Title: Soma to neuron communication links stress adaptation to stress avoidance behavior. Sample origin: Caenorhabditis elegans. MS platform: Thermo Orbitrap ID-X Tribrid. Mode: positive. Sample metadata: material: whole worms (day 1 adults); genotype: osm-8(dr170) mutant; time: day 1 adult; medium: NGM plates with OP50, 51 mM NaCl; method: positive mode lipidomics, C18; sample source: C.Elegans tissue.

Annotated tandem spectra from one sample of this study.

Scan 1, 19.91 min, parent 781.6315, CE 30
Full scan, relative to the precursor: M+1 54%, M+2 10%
83.0854=341 "C6H11+"
95.0856=267 "C7H11+"
118.1225=362
121.1007=228 "C9H13+"
135.1171=243 "C10H15+"
491.4035=356
513.3893=368 "C31H54NaO4+"
519.4408=328 "C33H59O4+"
527.4062=257 "C32H56NaO4+"
533.4556=1013 "C34H61O4+"
541.4196=343
555.4387=1174
556.4431=235
781.6318=10000 "C48H86NaO6+ precursor"
ID: C48H86NaO6+; most likely C48H86O6 as [M+Na]+. No structure assigned. Class: Glycerolipids. Estimated probability 0.99.

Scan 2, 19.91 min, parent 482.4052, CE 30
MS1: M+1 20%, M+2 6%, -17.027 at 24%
53.0702=1338
66.8928=981
88.1120=1626
89.0596=10000
102.1281=1328
133.0859=9951
177.1122=2026
240.1597=1439 "C13H22NO3+"
283.1754=5835 "C12H27O7+"
ID: C25H56NO7+; most likely C25H52O7 as [M+NH4]+. No structure assigned. Class: Organooxygen compounds. Estimated probability 0.93.
Structure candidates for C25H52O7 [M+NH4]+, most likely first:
  CCCCCCCCCCCCCOCCOCCOCCOCCOCCOCCO (0.28)
  CCCCCCCCCCCC(C)OCCOCCOCCOCCOCCOCCO (in silico) (0.06)
  other (0.66)

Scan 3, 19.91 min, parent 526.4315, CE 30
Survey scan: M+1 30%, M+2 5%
59.0604=945
88.1121=2666
89.0596=9316
133.0859=10000
177.1127=2495
327.2013=4172 "C14H31O8+"
355.0872=906
494.1477=942
ID: Composition C27H60NO8+; not identified further. Class: Organooxygen compounds. Estimated probability 0.99.

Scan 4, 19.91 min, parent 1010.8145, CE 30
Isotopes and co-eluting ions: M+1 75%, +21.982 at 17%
109.1012=724 "C8H13+"
111.1171=313
121.1018=467 "C9H13+"
123.1170=826 "C9H15+"
135.1176=340
296.2972=427
310.3108=3838 "C20H40NO+"
589.5177=936 "C38H69O4+"
603.5348=10000 "C39H71O4+"
604.5404=1019
617.5428=1477
618.5485=429
ID: C59H113NO9P+; most likely C59H112NO9P as [M+H]+. No structure assigned. Class: Glycerophospholipids. Estimated probability 0.92.
Structure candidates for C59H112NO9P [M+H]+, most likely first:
  CCCCCCCCC=CCCCCCCCC(=O)OCC(COP(=O)(O)OCCNC(=O)CCCCCCCCCCCCCCCCC)OC(=O)CCCCCCCC=CCCCCCCCC (0.44)
  other (0.56)

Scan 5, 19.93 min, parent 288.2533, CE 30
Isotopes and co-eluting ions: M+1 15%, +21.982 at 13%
58.9673=698
76.0853=673
88.0756=4028 "C4H10NO+"
106.0861=10000 "C4H12NO2+"
121.8496=674
121.9311=698
227.2007=2100 "C14H27O2+"
288.2544=2222 "C16H34NO3+ precursor"
ID: [M+H]+ of C16H33NO3: Lauryl diethanolamide, CCCCCCCCCCCC(=O)N(CCO)CCO, or an isomer much like it. Class: Fatty Acyls. Estimated probability 0.98.
Structure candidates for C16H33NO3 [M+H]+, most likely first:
  Lauryl diethanolamide, CCCCCCCCCCCC(=O)N(CCO)CCO (0.16)
  other (0.84)

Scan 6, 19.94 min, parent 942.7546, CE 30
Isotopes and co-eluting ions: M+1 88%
105.0700=5806 "C8H9+"
117.0695=3730 "C9H9+"
119.0854=6421 "C9H11+"
121.1008=6309 "C9H13+"
131.0856=4363 "C10H11+"
133.1015=3010 "C10H13+"
145.1016=5327 "C11H13+"
161.1322=2810 "C12H17+"
187.1485=3247 "C14H19+"
623.5020=10000 "C41H67O4+"
645.4964=2386 "C39H67NO6+•"
803.5978=2690
835.3760=2881
ID: Composition C61H100NO6+; not identified further. Class: Glycerolipids. Estimated probability 1.00.

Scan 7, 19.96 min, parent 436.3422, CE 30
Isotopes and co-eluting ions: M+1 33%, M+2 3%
57.0698=972 "C4H9+"
59.0602=336
71.0854=1447 "C5H11+"
74.0962=410
88.1120=635
149.0232=10000 "C8H5O3+"
167.0338=2317 "C8H7O4+"
ID: C26H46NO4+; most likely C26H42O4 as [M+NH4]+. No structure assigned. Class: Benzene and substituted derivatives. Estimated probability 0.97.

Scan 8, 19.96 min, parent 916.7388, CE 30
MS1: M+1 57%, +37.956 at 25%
105.0693=3875 "C8H9+"
107.0850=4065 "C8H11+"
117.0693=7236 "C9H9+"
119.0852=6631 "C9H11+"
121.1017=6948 "C9H13+"
131.0859=6045 "C10H11+"
133.1008=3774 "C10H13+"
135.1168=6001 "C10H15+"
161.1331=4316 "C12H17+"
171.1169=3992 "C13H15+"
201.1644=6167 "C15H21+"
311.2581=3479 "C19H35O3+"
339.2892=4163 "C21H39O3+"
597.4883=10000 "C39H65O4+"
ID: Best ion formula, uncertain: C59H98NO6+.

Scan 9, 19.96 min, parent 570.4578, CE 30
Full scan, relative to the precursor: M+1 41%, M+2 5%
73.9315=809
88.1119=1169
89.0596=10000 "C4H9O2+"
94.0829=773
133.0858=8594 "C6H13O3+"
177.1129=2322 "C8H17O4+"
253.2863=823
371.2309=1754
564.8748=809
ID: C29H64NO9+; most likely C29H60O9 as [M+NH4]+. No structure assigned. Class: Organooxygen compounds. Estimated probability 0.94.
Structure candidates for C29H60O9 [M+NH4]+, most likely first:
  CCCCCCCCCCCC(C)OCCOCCOCCOCCOCCOCCOCCOCCO (0.26)
  CCCCCCCCCCCCCOCCOCCOCCOCCOCCOCCOCCOCCO (0.14)
  CCCCCCCCCCC(CC)OCCOCCOCCOCCOCCOCCOCCOCCO (in silico) (0.04)
  CCCCCCC(CCCCCC)OCCOCCOCCOCCOCCOCCOCCOCCO (in silico) (0.03)
  other (0.53)

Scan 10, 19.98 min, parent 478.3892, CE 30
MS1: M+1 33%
88.1120=10000 "C5H14N+"
ID: Composition C29H52NO4+; not identified further. Estimated probability 0.97.

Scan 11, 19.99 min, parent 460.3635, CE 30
88.1120=5366
102.1277=4080
119.0856=6260 "C9H11+"
135.0807=2443 "C9H11O+"
159.0654=10000 "C7H11O4+"
383.3162=6562
ID: Composition C25H50NO6+; not identified further. Estimated probability 0.96.

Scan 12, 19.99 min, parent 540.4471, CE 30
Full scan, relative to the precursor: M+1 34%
88.1121=2859
89.0596=6514
133.0857=10000
163.0524=1448
177.1119=1930
256.2622=1945 "C16H34NO+"
327.2024=3003
441.5111=1339
477.5404=1948
ID: Composition C28H62NO8+; not identified further. Class: Organooxygen compounds. Estimated probability 0.98.
